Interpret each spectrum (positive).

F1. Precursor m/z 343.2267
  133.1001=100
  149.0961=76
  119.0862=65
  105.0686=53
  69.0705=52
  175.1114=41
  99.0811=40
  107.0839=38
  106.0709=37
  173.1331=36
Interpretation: Composition C22H31O3+; not identified further. (p = 0.99). Observed at 1.4 min.
Annotated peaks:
  m/z 175.1114 C12H15O+
  m/z 173.1331 C13H17+
  m/z 149.0961 C10H13O+
  m/z 133.1001 C10H13+
  m/z 119.0862 C9H11+
  m/z 99.0811 C6H11O+
  m/z 69.0705 C5H9+

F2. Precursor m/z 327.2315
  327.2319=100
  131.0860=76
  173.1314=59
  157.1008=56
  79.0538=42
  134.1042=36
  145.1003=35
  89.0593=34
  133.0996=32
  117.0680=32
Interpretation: Composition C22H31O2+; not identified further. (p = 0.98). Observed at 1.6 min.
Annotated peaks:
  m/z 327.2319 C22H31O2+ precursor
  m/z 173.1314 C13H17+
  m/z 157.1008 C12H13+
  m/z 145.1003 C11H13+
  m/z 131.0860 C10H11+
  m/z 79.0538 C6H7+

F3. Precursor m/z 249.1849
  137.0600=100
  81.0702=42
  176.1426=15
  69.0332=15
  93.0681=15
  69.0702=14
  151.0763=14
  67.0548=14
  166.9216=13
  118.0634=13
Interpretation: Composition C16H25O2+; not identified further. (p = 0.99). Observed at 1.7 min.
Annotated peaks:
  m/z 137.0600 C8H9O2+
  m/z 81.0702 C6H9+
  m/z 69.0702 C5H9+
  m/z 69.0332 C4H5O+
  m/z 67.0548 C5H7+

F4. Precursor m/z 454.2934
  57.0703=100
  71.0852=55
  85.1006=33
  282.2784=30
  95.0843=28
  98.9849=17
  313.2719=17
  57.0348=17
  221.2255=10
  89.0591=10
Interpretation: Ion C21H45NO7P+, likely [M+H]+ of C21H44NO7P; structure open. Class: Glycerophospholipids. (p = 0.95). Observed at 2.2 min.
Annotated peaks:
  m/z 313.2719 C19H37O3+
  m/z 282.2784 C18H36NO+
  m/z 221.2255 C16H29+
  m/z 98.9849 H4O4P+
  m/z 89.0591 C4H9O2+
  m/z 85.1006 C6H13+
  m/z 71.0852 C5H11+
  m/z 57.0703 C4H9+

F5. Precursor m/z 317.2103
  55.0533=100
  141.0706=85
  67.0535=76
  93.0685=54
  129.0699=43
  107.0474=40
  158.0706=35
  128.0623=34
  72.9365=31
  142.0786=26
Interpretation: Composition C20H29O3+; not identified further. (p = 0.91). Observed at 2.4 min.
Chance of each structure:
  0.29 15-deoxy-PGJ2, CCCCCC=CC=C1C(=O)C=CC1CC=CCCCC(=O)O as [M+H]+
  0.08 PGI2, CCCCCC(O)C=CC1C(O)CC2OC(=CCCCC(=O)O)CC21 as [M+H-2H2O]+
  0.06 CCC=CCCCC=C1C(=O)C=CC1CC=CCCCC(=O)O as [M+H]+
  0.03 12-deoxy-J2-IsoP, CCCCCC=CCC=CC=C1C(=O)C=CC1CCCC(=O)O as [M+H]+
  0.03 CCCCCC=CCC1C=CC(=O)C1=CC1OC1CCCC=O as [M+H]+
  0.51 not listed
Annotated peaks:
  m/z 142.0786 C11H10+•
  m/z 141.0706 C11H9+
  m/z 129.0699 C10H9+
  m/z 128.0623 C10H8+•
  m/z 67.0535 C5H7+
  m/z 55.0533 C4H7+

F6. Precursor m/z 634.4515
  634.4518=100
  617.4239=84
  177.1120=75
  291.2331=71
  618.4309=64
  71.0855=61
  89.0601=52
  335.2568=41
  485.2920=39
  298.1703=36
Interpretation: Composition C33H64NO10+; not identified further. Class: Phenol ethers. (p = 0.93). Observed at 4.2 min.
Annotated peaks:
  m/z 634.4518 C33H64NO10+ precursor
  m/z 617.4239 C33H61O10+ loss of NH3
  m/z 335.2568 C21H35O3+
  m/z 298.1703 C23H22+•
  m/z 291.2331 C19H31O2+
  m/z 177.1120 C8H17O4+
  m/z 89.0601 C4H9O2+
  m/z 71.0855 C5H11+

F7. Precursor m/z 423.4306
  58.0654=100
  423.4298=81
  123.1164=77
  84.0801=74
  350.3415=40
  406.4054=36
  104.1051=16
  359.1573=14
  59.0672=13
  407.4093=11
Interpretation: Ion C27H55N2O+, likely [M+H]+ of C27H54N2O; structure open. (p = 0.90). Observed at 4.2 min.
Chance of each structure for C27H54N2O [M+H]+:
  0.38 N-(2,2,6,6-tetramethylpiperidin-4-yl)octadecanamide, CCCCCCCCCCCCCCCCCC(=O)NC1CC(C)(C)NC(C)(C)C1
  0.62 not listed
Annotated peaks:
  m/z 423.4298 C27H55N2O+ precursor
  m/z 406.4054 C27H52NO+ loss of NH3
  m/z 350.3415 C23H44NO+ loss of C4H11N
  m/z 123.1164 C9H15+
  m/z 84.0801 C5H10N+
  m/z 58.0654 C3H8N+

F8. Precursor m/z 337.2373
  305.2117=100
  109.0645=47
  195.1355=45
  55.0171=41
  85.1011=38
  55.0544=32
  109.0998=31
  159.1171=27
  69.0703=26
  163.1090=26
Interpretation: Composition C20H33O4+; not identified further. (p = 0.98). Observed at 4.8 min.
Annotated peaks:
  m/z 305.2117 C19H29O3+ loss of CH4O
  m/z 159.1171 C12H15+
  m/z 109.0645 C7H9O+
  m/z 85.1011 C6H13+
  m/z 69.0703 C5H9+
  m/z 55.0544 C4H7+
  m/z 55.0171 C3H3O+

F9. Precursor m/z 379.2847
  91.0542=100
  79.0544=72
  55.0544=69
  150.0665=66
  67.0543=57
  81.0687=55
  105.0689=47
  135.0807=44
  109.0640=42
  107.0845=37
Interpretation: Ion C23H39O4+, likely [M+H]+ of C23H38O4; structure open. (p = 0.96). Observed at 5.7 min.
Annotated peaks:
  m/z 150.0665 C9H10O2+•
  m/z 135.0807 C9H11O+
  m/z 109.0640 C7H9O+
  m/z 107.0845 C8H11+
  m/z 105.0689 C8H9+
  m/z 91.0542 C7H7+
  m/z 79.0544 C6H7+
  m/z 67.0543 C5H7+
  m/z 55.0544 C4H7+

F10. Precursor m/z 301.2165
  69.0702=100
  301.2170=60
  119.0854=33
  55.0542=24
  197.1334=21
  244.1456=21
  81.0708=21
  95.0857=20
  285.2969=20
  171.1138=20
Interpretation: Composition C20H29O2+; not identified further. (p = 0.99). Observed at 5.8 min.
Annotated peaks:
  m/z 301.2170 C20H29O2+ precursor
  m/z 244.1456 C16H20O2+•
  m/z 197.1334 C15H17+
  m/z 119.0854 C9H11+
  m/z 95.0857 C7H11+
  m/z 81.0708 C6H9+
  m/z 69.0702 C5H9+
  m/z 55.0542 C4H7+

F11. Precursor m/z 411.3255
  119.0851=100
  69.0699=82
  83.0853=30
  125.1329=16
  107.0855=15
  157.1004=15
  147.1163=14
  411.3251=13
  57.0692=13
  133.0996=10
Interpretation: Ion C28H43O2+, likely [M+H]+ of C28H42O2; structure open. (p = 0.83). Observed at 6.1 min.
Chance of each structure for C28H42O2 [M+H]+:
  0.05 CC(C)C(C)C=CC(C)C1CCC2=C3C(=O)C=C4CC(O)CCC4(C)C3CCC21C
  0.03 cyathisterone, CC(C)C(C)C=CC(C)C1CCC2C3=CC(=O)C4CC(=O)CCC4(C)C3CCC21C
  0.03 CC(C)C(C)C=CC(C)C1CCC2C3=CC=C4CC(O)CCC4(C)C3C(=O)CC21C
  0.89 not listed
Annotated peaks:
  m/z 411.3251 C28H43O2+ precursor
  m/z 157.1004 C12H13+
  m/z 147.1163 C11H15+
  m/z 125.1329 C9H17+
  m/z 119.0851 C9H11+
  m/z 107.0855 C8H11+
  m/z 83.0853 C6H11+
  m/z 69.0699 C5H9+
  m/z 57.0692 C4H9+

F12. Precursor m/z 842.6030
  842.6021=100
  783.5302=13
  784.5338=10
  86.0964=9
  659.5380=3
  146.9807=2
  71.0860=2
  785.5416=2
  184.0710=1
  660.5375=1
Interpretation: Ion C48H86NNaO7P+, likely [M+Na]+ of C48H86NO7P; structure open. Class: Glycerophospholipids. (p = 0.92). Observed at 6.5 min.
Annotated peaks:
  m/z 842.6021 C48H86NNaO7P+ precursor
  m/z 785.5416 C45H79NaO7P+ loss of C3H7N
  m/z 784.5338 C45H78NaO7P+•
  m/z 783.5302 C45H77NaO7P+ loss of C3H9N
  m/z 146.9807 C2H5NaO4P+
  m/z 86.0964 C5H12N+
  m/z 71.0860 C5H11+

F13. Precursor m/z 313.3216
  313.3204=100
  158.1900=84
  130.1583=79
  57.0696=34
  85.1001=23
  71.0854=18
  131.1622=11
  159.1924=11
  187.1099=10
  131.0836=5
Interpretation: Ion C19H41N2O+, likely [M+H]+ of C19H40N2O; structure open. Class: Organic carbonic acids and derivatives. (p = 0.95). Observed at 6.6 min.
Chance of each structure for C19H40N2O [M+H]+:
  0.50 1-decyl-3-octylurea, CCCCCCCCCCNC(=O)NCCCCCCCC
  0.50 not listed
Annotated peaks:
  m/z 313.3204 C19H41N2O+ precursor
  m/z 158.1900 C10H24N+
  m/z 130.1583 C8H20N+
  m/z 71.0854 C5H11+
  m/z 57.0696 C4H9+

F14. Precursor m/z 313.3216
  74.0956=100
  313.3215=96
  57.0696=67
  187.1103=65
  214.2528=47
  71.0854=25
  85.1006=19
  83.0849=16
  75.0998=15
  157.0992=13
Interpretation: Ion C19H41N2O+, likely [M+H]+ of C19H40N2O; structure open. (p = 0.90). Observed at 7.0 min.
Chance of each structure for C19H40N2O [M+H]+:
  0.15 1-butyl-3-tetradecylurea, CCCCCCCCCCCCCCNC(=O)NCCCC
  0.85 not listed
Annotated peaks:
  m/z 313.3215 C19H41N2O+ precursor
  m/z 214.2528 C14H32N+ loss of C5H9NO
  m/z 85.1006 C6H13+
  m/z 83.0849 C6H11+
  m/z 74.0956 C4H12N+
  m/z 71.0854 C5H11+
  m/z 57.0696 C4H9+

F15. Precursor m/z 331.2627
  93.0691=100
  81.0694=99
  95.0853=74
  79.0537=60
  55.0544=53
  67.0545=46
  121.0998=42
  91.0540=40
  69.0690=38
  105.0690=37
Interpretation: Composition C22H35O2+; not identified further. (p = 1.00). Observed at 7.2 min.
Annotated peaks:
  m/z 105.0690 C8H9+
  m/z 95.0853 C7H11+
  m/z 93.0691 C7H9+
  m/z 91.0540 C7H7+
  m/z 81.0694 C6H9+
  m/z 79.0537 C6H7+
  m/z 69.0690 C5H9+
  m/z 67.0545 C5H7+
  m/z 55.0544 C4H7+

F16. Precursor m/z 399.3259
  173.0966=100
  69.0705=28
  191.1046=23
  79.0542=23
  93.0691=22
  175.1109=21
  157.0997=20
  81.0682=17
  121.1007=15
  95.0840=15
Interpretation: Composition C27H43O2+; not identified further. Class: Steroids and steroid derivatives. (p = 0.97). Observed at 7.2 min.
Chance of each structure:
  0.13 5alpha,8alpha-epidioxycholest-6-en-3beta-ol, CC(C)CCCC(C)C1CCC2C1(C)CCC1C23C=CC2(CC(O)CCC12C)OO3 as [M+H-H2O]+
  0.12 CC(C)CCCC(C)C1CCC2C3C=CC4=CC(=O)CC(O)C4(C)C3CCC12C as [M+H]+
  0.04 CC(C)CCCC(C)C1CCC2C3=C(CCC21C)C1(C)CCC(O)CC1=CC3=O as [M+H]+
  0.71 not listed
Annotated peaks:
  m/z 175.1109 C12H15O+
  m/z 173.0966 C12H13O+
  m/z 121.1007 C9H13+
  m/z 93.0691 C7H9+
  m/z 79.0542 C6H7+
  m/z 69.0705 C5H9+

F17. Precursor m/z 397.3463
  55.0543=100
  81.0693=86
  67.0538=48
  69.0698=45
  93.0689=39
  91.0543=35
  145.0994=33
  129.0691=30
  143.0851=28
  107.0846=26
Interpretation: Composition C28H45O+; not identified further. (p = 0.91). Observed at 7.3 min.
Chance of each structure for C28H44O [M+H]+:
  0.30 C=C(C)C(C)CCC(C)C1CCC2C3=CC=C4CC(O)CCC4(C)C3CCC21C
  0.06 Vitamin D2, C=C1CCC(O)CC1=CC=C1CCCC2(C)C1CCC2C(C)C=CC(C)C(C)C
  0.64 not listed
Annotated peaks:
  m/z 143.0851 C11H11+
  m/z 129.0691 C10H9+
  m/z 107.0846 C8H11+
  m/z 93.0689 C7H9+
  m/z 91.0543 C7H7+
  m/z 81.0693 C6H9+
  m/z 69.0698 C5H9+
  m/z 67.0538 C5H7+
  m/z 55.0543 C4H7+

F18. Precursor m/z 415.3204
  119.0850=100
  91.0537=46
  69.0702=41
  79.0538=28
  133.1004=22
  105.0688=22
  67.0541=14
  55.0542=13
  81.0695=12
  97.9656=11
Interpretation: Composition C27H43O3+; not identified further. (p = 1.00). Observed at 7.6 min.
Chance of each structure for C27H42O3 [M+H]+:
  0.24 diosgenin, CC1CCC2(OC1)OC1CC3C4CC=C5CC(O)CCC5(C)C4CCC3(C)C1C2C
  0.08 CCCCC=CC#CC#CCCCCCCCCCCCCC1CC(CO)OC1=O
  0.05 8,25-dihydroxy-9,10-seco-4,6,10(19)-cholestatrien-3-one, C=C1CCC(=O)C=C1C=CC1(O)CCCC2(C)C(C(C)CCCC(C)(C)O)CCC12
  0.63 not listed
Annotated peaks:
  m/z 133.1004 C10H13+
  m/z 119.0850 C9H11+
  m/z 91.0537 C7H7+
  m/z 81.0695 C6H9+
  m/z 79.0538 C6H7+
  m/z 69.0702 C5H9+
  m/z 67.0541 C5H7+
  m/z 55.0542 C4H7+

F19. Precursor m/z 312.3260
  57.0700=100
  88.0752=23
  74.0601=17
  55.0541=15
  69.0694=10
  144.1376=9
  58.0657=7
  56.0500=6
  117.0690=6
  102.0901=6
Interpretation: Ion C20H42NO+, likely [M+H]+ of C20H41NO; structure open. (p = 0.98). Observed at 7.8 min.
Chance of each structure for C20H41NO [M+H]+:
  0.15 Icosanamide, CCCCCCCCCCCCCCCCCCCC(N)=O
  0.03 N-dodecyloctanamide, CCCCCCCCCCCCNC(=O)CCCCCCC
  0.82 not listed
Annotated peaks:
  m/z 144.1376 C8H18NO+
  m/z 88.0752 C4H10NO+
  m/z 74.0601 C3H8NO+
  m/z 69.0694 C5H9+
  m/z 58.0657 C3H8N+
  m/z 57.0700 C4H9+
  m/z 56.0500 C3H6N+
  m/z 55.0541 C4H7+

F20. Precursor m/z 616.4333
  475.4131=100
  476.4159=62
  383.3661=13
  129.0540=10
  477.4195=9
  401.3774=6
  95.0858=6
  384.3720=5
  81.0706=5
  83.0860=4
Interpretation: Composition C33H63NO7P+; not identified further. Class: Glycerophospholipids. (p = 0.97). Observed at 8.0 min.
Annotated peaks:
  m/z 475.4131 C31H55O3+
  m/z 401.3774 C28H49O+
  m/z 383.3661 C28H47+
  m/z 129.0540 C6H9O3+
  m/z 95.0858 C7H11+
  m/z 83.0860 C6H11+
  m/z 81.0706 C6H9+

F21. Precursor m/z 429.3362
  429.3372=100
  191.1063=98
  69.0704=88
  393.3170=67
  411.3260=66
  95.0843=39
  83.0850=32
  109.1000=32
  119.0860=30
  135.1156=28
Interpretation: Composition C28H45O3+; not identified further. (p = 1.00). Observed at 8.1 min.
Annotated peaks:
  m/z 429.3372 C28H45O3+ precursor
  m/z 411.3260 C28H43O2+ loss of H2O
  m/z 393.3170 C28H41O+ loss of 2 H2O
  m/z 191.1063 C12H15O2+
  m/z 119.0860 C9H11+
  m/z 83.0850 C6H11+
  m/z 69.0704 C5H9+

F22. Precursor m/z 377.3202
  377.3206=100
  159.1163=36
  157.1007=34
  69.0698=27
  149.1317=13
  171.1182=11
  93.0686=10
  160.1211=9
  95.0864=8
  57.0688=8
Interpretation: Composition C28H41+; not identified further. (p = 0.99). Observed at 8.1 min.
Chance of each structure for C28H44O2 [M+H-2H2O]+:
  0.06 CC1=C(C=CC2=CCCC3(C)C2CCC3C(C)C=CC(C)C(C)C)CC(O)CC1O
  0.05 CC(C)C(C)C=CC(C)C1CCC2C3=C(CCC21C)C1(C)CCC(O)CC1(O)C=C3 (in silico)
  0.89 not listed
Annotated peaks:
  m/z 377.3206 C28H41+ precursor
  m/z 159.1163 C12H15+
  m/z 157.1007 C12H13+
  m/z 149.1317 C11H17+
  m/z 95.0864 C7H11+
  m/z 69.0698 C5H9+

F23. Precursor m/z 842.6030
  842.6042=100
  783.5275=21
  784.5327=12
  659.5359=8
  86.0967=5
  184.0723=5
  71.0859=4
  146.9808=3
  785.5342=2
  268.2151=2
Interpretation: Ion C48H86NNaO7P+, likely [M+Na]+ of C48H86NO7P; structure open. Class: Glycerophospholipids. (p = 0.91). Observed at 8.2 min.
Annotated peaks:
  m/z 842.6042 C48H86NNaO7P+ precursor
  m/z 783.5275 C45H77NaO7P+ loss of C3H9N
  m/z 146.9808 C2H5NaO4P+
  m/z 86.0967 C5H12N+
  m/z 71.0859 C5H11+

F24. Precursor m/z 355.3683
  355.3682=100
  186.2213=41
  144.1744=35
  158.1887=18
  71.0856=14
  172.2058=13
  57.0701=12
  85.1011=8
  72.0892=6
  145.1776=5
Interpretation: Ion C22H47N2O+, likely [M+H]+ of C22H46N2O; structure open. Class: Organic carbonic acids and derivatives. (p = 0.99). Observed at 8.3 min.
Chance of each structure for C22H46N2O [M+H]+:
  0.47 1-dodecyl-3-nonylurea, CCCCCCCCCCCCNC(=O)NCCCCCCCCC
  0.53 not listed
Annotated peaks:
  m/z 355.3682 C22H47N2O+ precursor
  m/z 186.2213 C12H28N+
  m/z 172.2058 C11H26N+
  m/z 144.1744 C9H22N+
  m/z 85.1011 C6H13+
  m/z 71.0856 C5H11+
  m/z 57.0701 C4H9+

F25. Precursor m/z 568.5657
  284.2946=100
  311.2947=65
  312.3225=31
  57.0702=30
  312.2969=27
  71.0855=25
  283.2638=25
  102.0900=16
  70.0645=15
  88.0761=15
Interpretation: Composition C36H74NO3+; not identified further. Class: Fatty Acyls. (p = 0.98). Observed at 8.6 min.
Annotated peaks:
  m/z 311.2947 C20H39O2+
  m/z 284.2946 C18H38NO+
  m/z 283.2638 C18H35O2+
  m/z 88.0761 C4H10NO+
  m/z 71.0855 C5H11+
  m/z 70.0645 C4H8N+
  m/z 57.0702 C4H9+

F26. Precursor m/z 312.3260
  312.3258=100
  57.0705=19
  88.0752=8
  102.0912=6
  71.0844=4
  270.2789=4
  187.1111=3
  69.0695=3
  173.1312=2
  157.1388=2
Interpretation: Composition C20H42NO+; not identified further. Possibly formed in the source. (p = 0.99). Observed at 8.7 min.
Annotated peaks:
  m/z 312.3258 C20H42NO+ precursor
  m/z 270.2789 C17H36NO+ loss of C3H6
  m/z 102.0912 C5H12NO+
  m/z 88.0752 C4H10NO+
  m/z 69.0695 C5H9+
  m/z 57.0705 C4H9+

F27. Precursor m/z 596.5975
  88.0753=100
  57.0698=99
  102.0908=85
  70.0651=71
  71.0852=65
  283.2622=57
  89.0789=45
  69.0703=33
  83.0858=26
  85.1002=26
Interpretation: Composition C38H78NO3+; not identified further. (p = 0.99). Observed at 9.1 min.
Annotated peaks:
  m/z 283.2622 C18H35O2+
  m/z 85.1002 C6H13+
  m/z 83.0858 C6H11+
  m/z 71.0852 C5H11+
  m/z 69.0703 C5H9+
  m/z 57.0698 C4H9+

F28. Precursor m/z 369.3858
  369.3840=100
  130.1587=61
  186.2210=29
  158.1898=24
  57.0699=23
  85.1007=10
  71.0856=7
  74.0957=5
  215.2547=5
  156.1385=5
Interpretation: Ion C23H49N2O+, likely [M+H]+ of C23H48N2O; structure open. Class: Organic carbonic acids and derivatives. (p = 0.90). Observed at 9.1 min.
Annotated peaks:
  m/z 369.3840 C23H49N2O+ precursor
  m/z 186.2210 C12H28N+
  m/z 158.1898 C10H24N+
  m/z 156.1385 C9H18NO+
  m/z 130.1587 C8H20N+
  m/z 85.1007 C6H13+
  m/z 74.0957 C4H12N+
  m/z 71.0856 C5H11+
  m/z 57.0699 C4H9+

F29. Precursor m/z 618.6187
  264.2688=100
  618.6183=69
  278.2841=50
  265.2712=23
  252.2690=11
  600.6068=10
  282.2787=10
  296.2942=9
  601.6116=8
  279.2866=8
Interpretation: Cer 41:1;O2, C41H81NO3, [M+H-H2O]+; ceramide by its class-specific fragments. Sum composition; the individual chains are not resolved. Observed at 10.1 min.
Annotated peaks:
  m/z 618.6183 C41H80NO2+ precursor
  m/z 600.6068 C41H78NO+ loss of H2O
  m/z 296.2942 C19H38NO+
  m/z 282.2787 C18H36NO+
  m/z 278.2841 C19H36N+
  m/z 264.2688 C18H34N+
  m/z 252.2690 C17H34N+

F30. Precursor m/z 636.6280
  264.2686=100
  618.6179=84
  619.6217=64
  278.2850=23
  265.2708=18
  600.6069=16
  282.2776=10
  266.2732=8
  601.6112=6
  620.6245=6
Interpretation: Lipid: Cer 18:1;O2/23:0 (C41H81NO3, [M+H]+). Observed at 10.2 min.
Annotated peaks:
  m/z 618.6179 C41H80NO2+ loss of H2O
  m/z 600.6069 C41H78NO+ loss of 2 H2O
  m/z 282.2776 C18H36NO+
  m/z 278.2850 C19H36N+
  m/z 264.2686 C18H34N+

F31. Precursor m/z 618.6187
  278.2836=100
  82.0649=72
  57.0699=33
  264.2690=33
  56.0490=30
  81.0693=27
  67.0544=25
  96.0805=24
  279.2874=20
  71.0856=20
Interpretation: Fragments are those of a ceramide. Mass fits Cer 41:1;O2, C41H81NO3, as [M+H-H2O]+. Observed at 11.3 min.
Annotated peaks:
  m/z 278.2836 C19H36N+
  m/z 264.2690 C18H34N+
  m/z 96.0805 C6H10N+
  m/z 82.0649 C5H8N+
  m/z 81.0693 C6H9+
  m/z 71.0856 C5H11+
  m/z 67.0544 C5H7+
  m/z 57.0699 C4H9+
  m/z 56.0490 C3H6N+

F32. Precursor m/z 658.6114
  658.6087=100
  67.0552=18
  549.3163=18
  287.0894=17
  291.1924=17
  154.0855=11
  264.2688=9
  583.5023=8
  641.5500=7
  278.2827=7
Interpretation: No confident match or formula. Observed at 11.5 min.

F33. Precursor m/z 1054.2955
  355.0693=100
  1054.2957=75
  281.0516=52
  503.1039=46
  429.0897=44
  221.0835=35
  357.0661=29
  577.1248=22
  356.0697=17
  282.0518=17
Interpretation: Unknown. Observed at 11.5 min.

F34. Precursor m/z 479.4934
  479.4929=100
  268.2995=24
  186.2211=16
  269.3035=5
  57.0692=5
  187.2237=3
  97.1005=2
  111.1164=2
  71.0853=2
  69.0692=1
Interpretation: Ion C31H63N2O+, likely [M+H]+ of C31H62N2O; structure open. (p = 0.94). Observed at 11.8 min.
Chance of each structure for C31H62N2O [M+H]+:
  0.18 CCCCCCCCC=CCCCCCCCCNC(=O)NCCCCCCCCCCCC (in silico)
  0.82 not listed
Annotated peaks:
  m/z 479.4929 C31H63N2O+ precursor
  m/z 268.2995 C18H38N+
  m/z 186.2211 C12H28N+
  m/z 111.1164 C8H15+
  m/z 97.1005 C7H13+
  m/z 71.0853 C5H11+
  m/z 69.0692 C5H9+
  m/z 57.0692 C4H9+

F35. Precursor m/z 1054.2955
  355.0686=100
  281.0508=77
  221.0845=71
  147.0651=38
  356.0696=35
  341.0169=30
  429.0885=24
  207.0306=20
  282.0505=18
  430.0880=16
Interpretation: Not annotated. Observed at 12.3 min.

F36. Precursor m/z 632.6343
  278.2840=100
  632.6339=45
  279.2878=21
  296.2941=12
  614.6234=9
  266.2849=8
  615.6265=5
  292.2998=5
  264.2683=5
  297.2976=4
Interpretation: Composition C42H82NO2+; not identified further. Class: Sphingolipids. (p = 1.00). Observed at 12.9 min.
Annotated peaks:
  m/z 632.6339 C42H82NO2+ precursor
  m/z 614.6234 C42H80NO+ loss of H2O
  m/z 296.2941 C19H38NO+
  m/z 292.2998 C20H38N+
  m/z 278.2840 C19H36N+
  m/z 266.2849 C18H36N+
  m/z 264.2683 C18H34N+

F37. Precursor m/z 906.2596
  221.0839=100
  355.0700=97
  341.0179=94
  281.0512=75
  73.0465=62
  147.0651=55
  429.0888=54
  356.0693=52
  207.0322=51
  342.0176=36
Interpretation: Not annotated. Observed at 13.2 min.

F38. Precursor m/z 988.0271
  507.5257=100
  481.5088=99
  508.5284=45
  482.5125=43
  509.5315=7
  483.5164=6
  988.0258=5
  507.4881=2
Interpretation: No annotation. Observed at 13.2 min.

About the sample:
Organism: Tunicata
MS platform: 6545 Q-TOF LC/MS
Preparation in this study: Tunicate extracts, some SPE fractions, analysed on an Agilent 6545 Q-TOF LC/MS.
Material: tunicate
Method: Agilent 6545 Q-TOF LC/MS
Dataset: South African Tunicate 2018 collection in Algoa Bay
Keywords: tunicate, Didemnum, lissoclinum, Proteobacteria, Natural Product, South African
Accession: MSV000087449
